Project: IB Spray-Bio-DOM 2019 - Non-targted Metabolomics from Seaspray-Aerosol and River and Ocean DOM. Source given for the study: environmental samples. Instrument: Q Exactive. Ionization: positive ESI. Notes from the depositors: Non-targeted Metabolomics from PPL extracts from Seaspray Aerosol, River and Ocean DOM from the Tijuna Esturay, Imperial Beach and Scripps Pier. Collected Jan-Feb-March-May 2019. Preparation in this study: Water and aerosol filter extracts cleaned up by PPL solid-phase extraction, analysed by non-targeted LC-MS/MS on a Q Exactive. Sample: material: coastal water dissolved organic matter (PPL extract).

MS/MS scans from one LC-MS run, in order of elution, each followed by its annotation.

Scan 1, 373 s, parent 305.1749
107.0856 Th / 15.8 <C8H11+>
109.0650 Th / 12.6 <C7H9O+>
111.0806 Th / 9.8 <C7H11O+>
119.0857 Th / 11.2 <C9H11+>
133.1012 Th / 9.6 <C10H13+>
135.0804 Th / 14.9 <C9H11O+>
137.0599 Th / 29.5 <C8H9O2+>
145.1015 Th / 13.3 <C11H13+>
157.1012 Th / 14.8 <C12H13+>
159.1171 Th / 12.1 <C12H15+>
161.0961 Th / 11.0 <C11H13O+>
163.0757 Th / 13.3 <C10H11O2+>
169.1225 Th / 23.2 <C10H17O2+>
171.1171 Th / 14.8 <C13H15+>
185.0962 Th / 13.5 <C13H13O+>
185.1325 Th / 10.8 <C14H17+>
187.1119 Th / 17.8 <C13H15O+>
199.1124 Th / 14.0 <C14H15O+>
201.1275 Th / 11.4 <C14H17O+>
203.1068 Th / 17.3 <C13H15O2+>
217.1220 Th / 11.6 <C14H17O2+ loss of C4H8O2>
227.1433 Th / 14.5 <C16H19O+ loss of C2H6O3>
229.1221 Th / 10.0 <C15H17O2+ loss of C3H8O2>
231.1014 Th / 10.9 <C14H15O3+ loss of C4H10O>
241.1230 Th / 10.0 <C16H17O2+ loss of C2H8O2>
241.1588 Th / 10.9 <C17H21O+ loss of CH2O2 + H2O>
245.1181 Th / 11.3 <C15H17O3+ loss of C3H8O>
245.1541 Th / 18.3 <C16H21O2+ loss of C2H4O2>
247.1331 Th / 37.5 <C15H19O3+ loss of C3H6O>
259.1334 Th / 15.5 <C16H19O3+ loss of C2H6O>
259.1695 Th / 14.7 <C17H23O2+ loss of CH2O2>
269.1541 Th / 11.7 <C18H21O2+ loss of 2 H2O>
273.0863 Th / 10.4
287.1298 Th / 14.3
287.1647 Th / 34.3 <C18H23O3+ loss of H2O>
305.1754 Th / 100.0 <precursor>
Result: Ion formula C18H25O4+; adduct and structure open. Estimated probability 0.98.

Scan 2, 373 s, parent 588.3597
83.0858 Th / 7.5 <C6H11+>
89.0599 Th / 18.0 <C4H9O2+>
99.0442 Th / 3.2
111.0807 Th / 4.1 <C7H11O+>
133.0861 Th / 11.8 <C6H13O3+>
183.1019 Th / 7.7 <C10H15O3+>
184.0735 Th / 4.1
201.1124 Th / 100.0 <C10H17O4+>
245.1388 Th / 18.8 <C12H21O5+>
289.1651 Th / 17.9 <C14H25O6+>
333.1913 Th / 6.2
553.3228 Th / 4.7 <C26H49O12+ loss of H2O + NH3>
Result: C26H54NO13+; most likely C26H50O13 as [M+NH4]+. No structure assigned. Estimated probability 0.99.
Chance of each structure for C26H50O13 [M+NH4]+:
- O=C(CCCCCCC(=O)OCCOCCOCCOCCOCCO)OCCOCCOCCOCCO (in silico) (0.19)
- other (0.81)

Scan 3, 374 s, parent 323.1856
83.0858 Th / 11.0 <C6H11+>
107.0857 Th / 9.4 <C8H11+>
109.0649 Th / 10.1 <C7H9O+>
119.0856 Th / 9.9 <C9H11+>
123.0806 Th / 8.9 <C8H11O+>
126.0915 Th / 30.5
129.0911 Th / 20.9 <C7H13O2+>
133.1014 Th / 9.3 <C10H13+>
145.1014 Th / 9.1 <C11H13+>
151.0756 Th / 24.5 <C9H11O2+>
157.1015 Th / 10.7 <C12H13+>
159.1171 Th / 11.0 <C12H15+>
161.0964 Th / 12.3 <C11H13O+>
166.0865 Th / 13.4
171.1170 Th / 12.6 <C13H15+>
173.1325 Th / 8.8 <C13H17+>
175.1120 Th / 14.3 <C12H15O+>
189.1277 Th / 13.9 <C13H17O+>
199.1122 Th / 12.1
203.1069 Th / 11.3 <C13H15O2+>
207.1381 Th / 10.0 <C13H19O2+>
213.1276 Th / 9.5 <C15H17O+>
217.1227 Th / 20.1 <C14H17O2+>
231.1382 Th / 12.4 <C15H19O2+ loss of C3H8O3>
235.1332 Th / 100.0 <C14H19O3+ loss of C4H8O2>
245.1176 Th / 15.4 <C15H17O3+ loss of C3H10O2>
245.1540 Th / 10.2 <C16H21O2+ loss of C2H6O3>
259.1331 Th / 16.5 <C16H19O3+ loss of C2H8O2>
263.1283 Th / 11.5 <C15H19O4+ loss of C3H8O>
277.1438 Th / 13.7 <C16H21O4+ loss of C2H6O>
287.1282 Th / 10.8
287.1645 Th / 14.6 <C18H23O3+ loss of 2 H2O>
291.1695 Th / 20.4
305.1384 Th / 20.9
305.1750 Th / 24.2 <C18H25O4+ loss of H2O>
323.1857 Th / 86.7 <precursor>
Result: Ion formula C18H27O5+; adduct and structure open. Estimated probability 0.99.

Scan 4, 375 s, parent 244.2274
79.0546 Th / 0.7
81.0701 Th / 2.3 <C6H9+>
83.0857 Th / 0.7
87.0443 Th / 21.4 <C4H7O2+>
91.0544 Th / 1.4 <C7H7+>
93.0700 Th / 1.3 <C7H9+>
95.0493 Th / 1.4 <C6H7O+>
95.0857 Th / 1.6 <C7H11+>
97.0651 Th / 1.1 <C6H9O+>
107.0857 Th / 1.6 <C8H11+>
109.0648 Th / 1.2 <C7H9O+>
111.0806 Th / 1.2 <C7H11O+>
121.1012 Th / 1.8 <C9H13+>
123.0807 Th / 0.9 <C8H11O+>
131.0859 Th / 1.1
132.1021 Th / 1.1 <C6H14NO2+>
133.1014 Th / 4.1 <C10H13+>
145.1015 Th / 0.8
149.0966 Th / 1.1
149.1326 Th / 1.2 <C11H17+ loss of C3H13NO2>
151.1120 Th / 0.7
158.1906 Th / 19.2 <C10H24N+ loss of C4H6O2>
163.1481 Th / 1.2 <C12H19+ loss of C2H11NO2>
167.1068 Th / 0.9
167.1429 Th / 0.9 <C11H19O+ loss of C3H11NO>
169.0861 Th / 3.6
173.1329 Th / 2.1
181.1227 Th / 0.8
184.0765 Th / 0.9
191.1070 Th / 0.8
191.1432 Th / 1.4
209.1181 Th / 1.7
209.1540 Th / 5.0
227.1285 Th / 1.5
227.1634 Th / 0.9
244.2277 Th / 100.0 <precursor>
Result: Ion formula C14H30NO2+; adduct and structure open. Estimated probability 0.97.
Chance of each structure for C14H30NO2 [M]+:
- 3-carboxypropyl-dimethyl-octylazanium, CCCCCCCC[N+](C)(C)CCCC(=O)O (0.30)
- other (0.70)

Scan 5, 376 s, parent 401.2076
100.0394 Th / 3.4 <C4H6NO2+>
135.0806 Th / 15.9 <C9H11O+>
145.0649 Th / 1.9
145.1013 Th / 2.3 <C11H13+>
147.0806 Th / 4.7 <C10H11O+>
161.0963 Th / 14.0 <C11H13O+>
173.0963 Th / 28.9 <C12H13O+>
234.1129 Th / 56.9 <C13H16NO3+>
401.2077 Th / 100.0 <precursor>
Result: C22H29N2O5+; most likely C22H28N2O5 as [M+H]+. No structure assigned. Estimated probability 0.88.
Chance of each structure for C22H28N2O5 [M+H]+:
- CC(Cc1ccc(OCC2CNC(=O)O2)cc1)NCC(O)COc1ccccc1 (in silico) (0.20)
- other (0.80)

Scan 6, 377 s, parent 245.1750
79.0545 Th / 21.4 <C6H7+>
81.0701 Th / 39.5 <C6H9+>
83.0494 Th / 14.0 <C5H7O+>
89.0599 Th / 9.3 <C4H9O2+>
91.0543 Th / 6.9 <C7H7+>
93.0700 Th / 52.5 <C7H9+>
95.0856 Th / 27.3 <C7H11+>
97.0649 Th / 28.6 <C6H9O+>
97.1013 Th / 18.6 <C7H13+>
99.0442 Th / 25.2 <C5H7O2+>
105.0701 Th / 8.1 <C8H9+>
107.0856 Th / 14.4 <C8H11+>
111.1171 Th / 9.8 <C8H15+>
121.1014 Th / 78.3 <C9H13+>
125.0962 Th / 8.6 <C8H13O+>
131.0857 Th / 9.9 <C10H11+>
133.1014 Th / 7.2 <C10H13+>
135.0804 Th / 11.3
139.1120 Th / 87.1 <C9H15O+>
143.0859 Th / 9.1 <C11H11+>
145.1012 Th / 8.2 <C11H13+>
149.0962 Th / 9.3 <C10H13O+ loss of C3H12O3>
151.0755 Th / 8.8
157.1015 Th / 15.5 <C12H13+ loss of CH12O4>
157.1219 Th / 8.3 <C9H17O2+ loss of C4H8O2>
167.1071 Th / 8.6 <C10H15O2+ loss of C3H10O2>
171.1171 Th / 13.9
183.1382 Th / 100.0 <C11H19O2+ loss of C2H6O2>
185.0967 Th / 12.3
185.1321 Th / 11.9
199.1119 Th / 12.7
199.1485 Th / 10.0
201.1486 Th / 10.8 <C11H21O3+ loss of C2H4O>
217.1208 Th / 7.6
227.1075 Th / 12.4
245.1750 Th / 78.3 <precursor>
Result: Ion formula C13H25O4+; adduct and structure open. Estimated probability 1.00.

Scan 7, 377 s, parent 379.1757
95.0492 Th / 27.4 <C6H7O+>
107.0856 Th / 29.9 <C8H11+>
109.0649 Th / 34.8 <C7H9O+>
119.0857 Th / 33.4 <C9H11+>
123.0805 Th / 25.9 <C8H11O+>
135.0807 Th / 27.7 <C9H11O+>
145.1015 Th / 27.6 <C11H13+>
157.1016 Th / 30.2 <C12H13+>
159.1170 Th / 27.3 <C12H15+>
161.0965 Th / 30.2 <C11H13O+>
171.1170 Th / 30.5 <C13H15+>
173.0966 Th / 27.1 <C12H13O+>
185.1328 Th / 28.8 <C14H17+>
187.1123 Th / 27.9 <C13H15O+>
199.1121 Th / 36.1 <C14H15O+>
213.1277 Th / 30.9 <C15H17O+>
215.1077 Th / 30.4 <C14H15O2+>
227.1072 Th / 31.5 <C15H15O2+>
227.1434 Th / 28.8 <C16H19O+>
241.1230 Th / 36.0 <C16H17O2+>
255.1385 Th / 42.7 <C17H19O2+>
259.1335 Th / 26.2 <C16H19O3+>
269.1540 Th / 44.0 <C18H21O2+>
273.1490 Th / 29.8 <C17H21O3+>
283.1333 Th / 36.8 <C18H19O3+ loss of C2H8O4>
287.1289 Th / 30.7 <C17H19O4+ loss of C3H8O3>
287.1648 Th / 33.7 <C18H23O3+ loss of C2H4O4>
297.1492 Th / 42.9 <C19H21O3+ loss of CH6O4>
301.1441 Th / 48.8 <C18H21O4+ loss of C2H6O3>
315.1596 Th / 66.1 <C19H23O4+ loss of CH2O2 + H2O>
319.1552 Th / 33.2 <C18H23O5+ loss of C2H4O2>
333.1706 Th / 45.7 <C19H25O5+ loss of CH2O2>
343.1544 Th / 60.8 <C20H23O5+ loss of 2 H2O>
343.1910 Th / 25.7
361.1653 Th / 77.8 <C20H25O6+ loss of H2O>
379.1758 Th / 100.0 <precursor>
Result: C20H27O7+; most likely C20H26O7 as [M+H]+. No structure assigned. Estimated probability 0.88.

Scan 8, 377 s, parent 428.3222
89.0599 Th / 100.0 <C4H9O2+>
95.0493 Th / 5.7 <C6H7O+>
103.0755 Th / 11.1 <C5H11O2+>
107.0706 Th / 6.5 <C4H11O3+>
109.0649 Th / 6.4 <C7H9O+>
111.1170 Th / 31.5 <C8H15+>
117.0549 Th / 14.6 <C5H9O3+>
117.0911 Th / 11.8 <C6H13O2+>
129.1276 Th / 5.7 <C8H17O+>
131.0705 Th / 13.2 <C6H11O3+>
133.0861 Th / 57.5 <C6H13O3+>
151.0967 Th / 7.2 <C6H15O4+>
177.1125 Th / 17.7 <C8H17O4+>
217.1795 Th / 5.7 <C12H25O3+>
273.1127 Th / 6.3
283.1751 Th / 17.6 <C12H27O7+>
287.1287 Th / 6.3
301.1440 Th / 6.5
315.1233 Th / 7.7
315.1599 Th / 7.4
329.1386 Th / 5.7
329.1757 Th / 6.6
333.1341 Th / 11.7
333.1706 Th / 5.8
347.1493 Th / 10.1
347.1866 Th / 5.9
351.1443 Th / 7.1
361.1281 Th / 8.5
365.1605 Th / 9.7
375.1439 Th / 11.4
375.1815 Th / 10.1
379.1375 Th / 8.5
393.1541 Th / 17.6
393.1931 Th / 11.4
411.1623 Th / 10.6
411.2958 Th / 35.9 <C20H43O8+ loss of NH3>
Result: C20H46NO8+; most likely C20H42O8 as [M+NH4]+. No structure assigned. Estimated probability 0.96.
Chance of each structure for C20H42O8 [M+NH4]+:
- OCCCCCCCCOCCOCCOCCOCCOCCOCCO (0.13)
- CCCCCCC(O)COCCOCCOCCOCCOCCOCCO (0.10)
- other (0.77)

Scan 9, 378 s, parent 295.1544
93.0700 Th / 7.9 <C7H9+>
95.0492 Th / 8.4 <C6H7O+>
99.0442 Th / 11.6 <C5H7O2+>
105.0700 Th / 8.8 <C8H9+>
107.0857 Th / 10.2 <C8H11+>
109.0649 Th / 11.0 <C7H9O+>
111.0805 Th / 8.4 <C7H11O+>
119.0858 Th / 10.9 <C9H11+>
121.1014 Th / 8.3 <C9H13+>
123.0806 Th / 8.4 <C8H11O+>
127.0391 Th / 100.0 <C6H7O3+>
133.1013 Th / 10.4 <C10H13+>
135.0807 Th / 9.4 <C9H11O+>
145.1013 Th / 11.2 <C11H13+>
147.0807 Th / 9.0 <C10H11O+>
147.1169 Th / 7.8 <C11H15+>
157.1013 Th / 9.5 <C12H13+>
161.0964 Th / 11.0 <C11H13O+>
163.0756 Th / 8.0 <C10H11O2+>
171.1171 Th / 10.4 <C13H15+>
175.0758 Th / 11.0 <C11H11O2+>
175.1118 Th / 12.2 <C12H15O+>
189.0912 Th / 12.9 <C12H13O2+>
189.1276 Th / 12.5 <C13H17O+>
203.1070 Th / 17.5 <C13H15O2+ loss of C3H8O3>
217.0871 Th / 10.0 <C13H13O3+ loss of C3H10O2>
217.1226 Th / 20.0 <C14H17O2+ loss of C2H6O3>
221.1171 Th / 16.8 <C13H17O3+ loss of C3H6O2>
231.1384 Th / 19.7 <C15H19O2+ loss of CH2O2 + H2O>
235.1327 Th / 10.7 <C14H19O3+ loss of C2H4O2>
245.1171 Th / 7.7 <C15H17O3+ loss of CH6O2>
249.1498 Th / 13.5 <C15H21O3+ loss of CH2O2>
259.1333 Th / 13.1 <C16H19O3+ loss of 2 H2O>
263.1288 Th / 16.9 <C15H19O4+ loss of CH4O>
277.1444 Th / 25.6 <C16H21O4+ loss of H2O>
295.1541 Th / 30.8 <precursor>
Result: C16H23O5+; most likely C16H22O5 as [M+H]+. No structure assigned. Estimated probability 0.85.

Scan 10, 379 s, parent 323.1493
109.0649 Th / 9.9 <C7H9O+>
119.0857 Th / 8.8 <C9H11+>
121.0650 Th / 10.5 <C8H9O+>
123.0807 Th / 7.4 <C8H11O+>
126.0915 Th / 8.2
133.1014 Th / 8.6 <C10H13+>
145.1013 Th / 8.0 <C11H13+>
151.0756 Th / 24.1 <C9H11O2+>
153.0911 Th / 7.7 <C9H13O2+>
157.1014 Th / 9.5 <C12H13+>
159.1170 Th / 8.5 <C12H15+>
161.0962 Th / 9.3 <C11H13O+>
171.1169 Th / 9.9 <C13H15+>
173.1328 Th / 8.6 <C13H17+>
175.1120 Th / 12.2 <C12H15O+>
189.0911 Th / 7.7 <C12H13O2+>
189.1274 Th / 12.7 <C13H17O+>
199.1121 Th / 9.1 <C14H15O+>
203.1069 Th / 11.6 <C13H15O2+>
207.1382 Th / 11.1 <C13H19O2+>
217.1227 Th / 15.7 <C14H17O2+>
231.1017 Th / 8.1 <C14H15O3+ loss of C3H8O3>
231.1381 Th / 10.3 <C15H19O2+ loss of C2H4O4>
235.1332 Th / 100.0 <C14H19O3+ loss of C3H4O3>
245.1176 Th / 14.0 <C15H17O3+ loss of C2H6O3>
245.1541 Th / 7.8 <C16H21O2+ loss of CH2O4>
259.1332 Th / 14.7 <C16H19O3+ loss of CH2O2 + H2O>
259.1695 Th / 9.8
263.1286 Th / 9.2 <C15H19O4+ loss of C2H4O2>
277.0715 Th / 14.6
277.1436 Th / 11.9 <C16H21O4+ loss of CH2O2>
287.1282 Th / 9.1 <C17H19O4+ loss of 2 H2O>
287.1645 Th / 14.3
305.1389 Th / 16.9 <C17H21O5+ loss of H2O>
305.1750 Th / 25.4
323.1492 Th / 21.1 <precursor>
Result: C17H23O6+; most likely C17H22O6 as [M+H]+. No structure assigned. Estimated probability 0.80.

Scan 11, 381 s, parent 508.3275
81.0701 Th / 2.5 <C6H9+>
91.0544 Th / 2.4 <C7H7+>
93.0701 Th / 4.4 <C7H9+>
95.0493 Th / 2.1
95.0857 Th / 1.8
105.0700 Th / 1.7
107.0856 Th / 1.8
109.0653 Th / 2.8 <C7H9O+>
110.0966 Th / 53.0 <C7H12N+>
119.0855 Th / 2.0
135.0806 Th / 1.9
150.1281 Th / 1.7
151.0757 Th / 1.9
174.1858 Th / 1.9
416.3163 Th / 3.7 <C26H42NO3+ loss of C2H4O4>
434.3274 Th / 8.7 <C26H44NO4+ loss of C2H2O3>
472.3067 Th / 13.4 <C28H42NO5+ loss of 2 H2O>
490.3173 Th / 51.3 <C28H44NO6+ loss of H2O>
508.3284 Th / 100.0 <precursor>
Result: Ion formula C28H46NO7+; adduct and structure open. Estimated probability 1.00.

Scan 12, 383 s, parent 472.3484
87.0442 Th / 6.4 <C4H7O2+>
89.0599 Th / 100.0 <C4H9O2+>
95.0493 Th / 3.2
103.0755 Th / 5.3 <C5H11O2+>
107.0703 Th / 5.9 <C4H11O3+>
107.0855 Th / 3.5
109.0652 Th / 4.4 <C7H9O+>
109.1013 Th / 4.2 <C8H13+>
111.0441 Th / 3.4
111.1170 Th / 27.1 <C8H15+>
117.0548 Th / 10.9 <C5H9O3+>
123.0807 Th / 3.1
129.1275 Th / 5.4 <C8H17O+>
131.0704 Th / 11.3 <C6H11O3+>
133.0861 Th / 62.9 <C6H13O3+>
135.0807 Th / 4.1 <C9H11O+>
145.0863 Th / 3.1
151.0966 Th / 6.1 <C6H15O4+>
177.1125 Th / 18.1 <C8H17O4+>
195.1223 Th / 3.8
217.1803 Th / 5.1 <C12H25O3+>
221.1380 Th / 3.4
239.1496 Th / 4.5 <C10H23O6+>
261.2069 Th / 5.3
283.1744 Th / 3.4
327.2016 Th / 9.3 <C14H31O8+>
331.1544 Th / 3.1
359.1494 Th / 4.7
373.1662 Th / 3.5
377.1612 Th / 4.3
391.1759 Th / 4.9
405.1540 Th / 4.6
419.1634 Th / 5.1
423.1670 Th / 3.5
437.1815 Th / 7.4
455.3220 Th / 26.4 <C22H47O9+ loss of NH3>
Result: C22H50NO9+; most likely C22H46O9 as [M+NH4]+. No structure assigned. Estimated probability 0.97.
Chance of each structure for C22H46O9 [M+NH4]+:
- CCCCCCC(O)COCCOCCOCCOCCOCCOCCOCCO (0.08)
- OCCCCCCCCOCCOCCOCCOCCOCCOCCOCCO (in silico) (0.03)
- other (0.89)

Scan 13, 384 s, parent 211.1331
81.0702 Th / 6.2 <C6H9+>
85.0650 Th / 25.9 <C5H9O+>
91.0544 Th / 3.9
93.0701 Th / 4.9 <C7H9+>
95.0493 Th / 3.0
95.0856 Th / 7.2 <C7H11+>
99.0441 Th / 3.8
105.0700 Th / 6.0 <C8H9+>
107.0857 Th / 18.2 <C8H11+>
109.0649 Th / 49.3 <C7H9O+>
109.1013 Th / 10.1 <C8H13+>
113.0598 Th / 13.4 <C6H9O2+ loss of C6H10O>
119.0856 Th / 11.3 <C9H11+ loss of C3H8O3>
121.1013 Th / 4.4 <C9H13+ loss of C3H6O3>
123.0805 Th / 9.6 <C8H11O+ loss of C4H8O2>
123.1169 Th / 11.2 <C9H15+ loss of C3H4O3>
125.0963 Th / 4.1 <C8H13O+ loss of C4H6O2>
133.1014 Th / 10.2 <C10H13+ loss of C2H6O3>
135.0806 Th / 100.0 <C9H11O+ loss of C3H8O2>
137.0600 Th / 4.5 <C8H9O2+ loss of C4H10O>
137.0962 Th / 7.4 <C9H13O+ loss of C3H6O2>
147.1170 Th / 13.4 <C11H15+ loss of CH2O2 + H2O>
151.0758 Th / 7.2 <C9H11O2+ loss of C3H8O>
151.1119 Th / 39.3 <C10H15O+ loss of C2H4O2>
153.0912 Th / 4.5 <C9H13O2+ loss of C3H6O>
157.1013 Th / 3.7
161.0962 Th / 4.4 <C11H13O+ loss of CH6O2>
165.0911 Th / 3.9
165.1276 Th / 8.1 <C11H17O+ loss of CH2O2>
175.1120 Th / 18.3 <C12H15O+ loss of 2 H2O>
179.0704 Th / 4.0
179.1067 Th / 3.7
193.0862 Th / 3.4
193.1224 Th / 22.8 <C12H17O2+ loss of H2O>
211.1331 Th / 6.6 <precursor>
Result: C12H19O3+; most likely C12H18O3 as [M+H]+. No structure assigned. Estimated probability 0.79.

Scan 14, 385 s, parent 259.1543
79.0544 Th / 8.8 <C6H7+>
81.0701 Th / 6.9 <C6H9+>
83.0857 Th / 17.1 <C6H11+>
93.0700 Th / 7.6 <C7H9+>
97.1013 Th / 69.0 <C7H13+>
107.0856 Th / 27.1 <C8H11+>
109.1012 Th / 3.9
111.0805 Th / 3.7
125.0962 Th / 100.0 <C8H13O+>
135.0805 Th / 19.6 <C9H11O+>
143.1067 Th / 3.6
153.0911 Th / 15.9 <C9H13O2+>
157.1224 Th / 5.4 <C9H17O2+>
171.1018 Th / 12.5
189.1122 Th / 42.3
203.1278 Th / 39.8 <C10H19O4+ loss of C3H4O>
259.1543 Th / 45.9 <precursor>
Result: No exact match. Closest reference: Diethyl 2-methyl-3-oxosuccinate, CCOC(=O)C(=O)C(C)C(=O)OCC ([M+H]+ 203.0914), shifted by +56.0626 (+C4H8). Ion C13H23O5+, neutral C13H22O5. The link is tentative.

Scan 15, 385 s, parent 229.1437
81.0701 Th / 5.2 <C6H9+>
83.0857 Th / 35.3 <C6H11+>
91.0543 Th / 5.2 <C7H7+>
93.0700 Th / 29.0 <C7H9+>
95.0492 Th / 4.2 <C6H7O+>
95.0856 Th / 15.9 <C7H11+>
97.0649 Th / 23.7 <C6H9O+>
105.0700 Th / 5.2 <C8H9+>
107.0857 Th / 6.6 <C8H11+>
109.0649 Th / 7.8 <C7H9O+>
109.1013 Th / 25.2 <C8H13+>
111.0806 Th / 97.5 <C7H11O+>
113.0962 Th / 19.9 <C7H13O+>
119.0857 Th / 39.4 <C9H11+>
121.0649 Th / 19.6 <C8H9O+>
125.0962 Th / 4.4 <C8H13O+>
133.1013 Th / 31.5 <C10H13+ loss of C2H8O4>
137.0602 Th / 4.5
137.0962 Th / 39.9 <C9H13O+ loss of C3H8O3>
139.0755 Th / 84.9 <C8H11O2+ loss of C4H10O2>
143.0860 Th / 7.9 <C11H11+ loss of CH10O4>
143.1068 Th / 28.4 <C8H15O2+ loss of C4H6O2>
151.1119 Th / 9.8 <C10H15O+ loss of C2H6O3>
153.0911 Th / 11.6 <C9H13O2+ loss of C3H8O2>
155.1068 Th / 75.1 <C9H15O2+ loss of C3H6O2>
161.0962 Th / 61.9 <C11H13O+ loss of CH8O3>
165.0549 Th / 4.8
165.0912 Th / 6.1 <C10H13O2+ loss of C2H8O2>
169.0860 Th / 4.5 <C9H13O3+ loss of C3H8O>
171.1017 Th / 100.0 <C9H15O3+ loss of C3H6O>
174.1153 Th / 4.6
179.1068 Th / 37.2 <C11H15O2+ loss of CH6O2>
193.1222 Th / 4.2 <C12H17O2+ loss of 2 H2O>
197.1175 Th / 5.8 <C11H17O3+ loss of CH4O>
211.1330 Th / 4.5 <C12H19O3+ loss of H2O>
229.1441 Th / 5.9 <precursor>
Result: C12H21O4+; most likely C12H20O4 as [M+H]+. No structure assigned. Estimated probability 0.90.

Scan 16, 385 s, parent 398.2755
103.0755 Th / 14.6 <C5H11O2+>
117.0548 Th / 11.8 <C5H9O3+>
117.0911 Th / 6.6 <C6H13O2+>
131.0705 Th / 100.0 <C6H11O3+>
133.1013 Th / 3.1
141.0912 Th / 24.8 <C8H13O2+>
173.0963 Th / 3.5
189.1125 Th / 4.5 <C9H17O4+>
215.1079 Th / 3.1
229.1232 Th / 3.6
257.1182 Th / 3.5
271.1335 Th / 3.0
275.1284 Th / 3.9
285.1124 Th / 4.3
285.1486 Th / 3.8
289.1438 Th / 4.0
299.1645 Th / 5.0
303.1232 Th / 5.5
303.1601 Th / 3.3
317.1388 Th / 6.4
317.1755 Th / 5.5
321.1337 Th / 4.2
327.1598 Th / 3.7
331.1182 Th / 3.2
331.1499 Th / 3.3
335.1494 Th / 7.3
335.1855 Th / 3.0
345.1331 Th / 4.2
345.1704 Th / 9.0
349.1286 Th / 5.6
363.1441 Th / 11.3
363.1809 Th / 11.4
381.1544 Th / 8.1
381.1921 Th / 5.3
381.2491 Th / 3.4
398.2757 Th / 7.2 <precursor>
Result: C18H40NO8+; most likely C18H36O8 as [M+NH4]+. No structure assigned. Estimated probability 0.95.

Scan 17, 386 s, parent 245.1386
79.0545 Th / 13.2 <C6H7+>
81.0702 Th / 16.6 <C6H9+>
83.0494 Th / 13.0 <C5H7O+>
83.0857 Th / 23.2 <C6H11+>
93.0701 Th / 18.1 <C7H9+>
95.0493 Th / 8.3 <C6H7O+>
95.0858 Th / 8.3 <C7H11+>
97.1013 Th / 79.9 <C7H13+>
105.0699 Th / 8.2 <C8H9+>
107.0857 Th / 33.3 <C8H11+>
109.1012 Th / 10.7 <C8H13+>
111.0807 Th / 9.4 <C7H11O+>
119.0859 Th / 9.5 <C9H11+>
121.1015 Th / 11.7 <C9H13+>
125.0963 Th / 100.0 <C8H13O+>
131.0858 Th / 9.6 <C10H11+>
135.0806 Th / 30.7 <C9H11O+>
143.0859 Th / 11.9 <C11H11+>
145.1015 Th / 12.3 <C11H13+>
151.0755 Th / 10.3 <C9H11O2+ loss of C3H10O3>
153.0912 Th / 12.9 <C9H13O2+ loss of C3H8O3>
157.1013 Th / 16.6
167.1070 Th / 10.9 <C10H15O2+ loss of C2H6O3>
171.0801 Th / 10.0
171.1017 Th / 16.2 <C9H15O3+ loss of C3H6O2>
171.1170 Th / 15.2
185.0963 Th / 17.3
185.1323 Th / 15.2
189.1123 Th / 83.9 <C9H17O4+ loss of C3H4O>
199.1118 Th / 18.7
199.1488 Th / 10.4
203.1060 Th / 9.2
217.1206 Th / 8.3
227.1065 Th / 16.2
227.1280 Th / 54.0 <C12H19O4+ loss of H2O>
245.1380 Th / 58.7 <precursor>
Result: Ion formula C12H21O5+; adduct and structure open. Estimated probability 0.98.

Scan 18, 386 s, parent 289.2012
79.0545 Th / 10.1 <C6H7+>
81.0701 Th / 19.4 <C6H9+>
83.0494 Th / 5.8 <C5H7O+>
89.0598 Th / 17.0 <C4H9O2+>
93.0700 Th / 29.1 <C7H9+>
95.0856 Th / 15.6 <C7H11+>
97.0649 Th / 14.6 <C6H9O+>
97.1013 Th / 7.3 <C7H13+>
99.0441 Th / 14.3 <C5H7O2+>
109.0649 Th / 3.7
111.1170 Th / 6.1 <C8H15+>
119.0857 Th / 3.2
121.1013 Th / 36.3 <C9H13+>
133.0861 Th / 5.8 <C6H13O3+>
139.1119 Th / 52.7 <C9H15O+>
151.0758 Th / 4.8 <C9H11O2+>
151.0964 Th / 4.9 <C6H15O4+>
157.1016 Th / 3.8
157.1222 Th / 3.3
169.1013 Th / 3.1
173.0961 Th / 3.4
183.1382 Th / 100.0 <C11H19O2+>
187.1121 Th / 3.0
201.1279 Th / 3.3
201.1487 Th / 14.8 <C11H21O3+ loss of C4H8O2>
229.1224 Th / 4.5
243.1377 Th / 4.8
271.1338 Th / 5.6
271.1698 Th / 6.5
289.2002 Th / 12.0 <precursor>
Result: Ion formula C15H29O5+; adduct and structure open. Class: Fatty Acyls. Estimated probability 0.99.
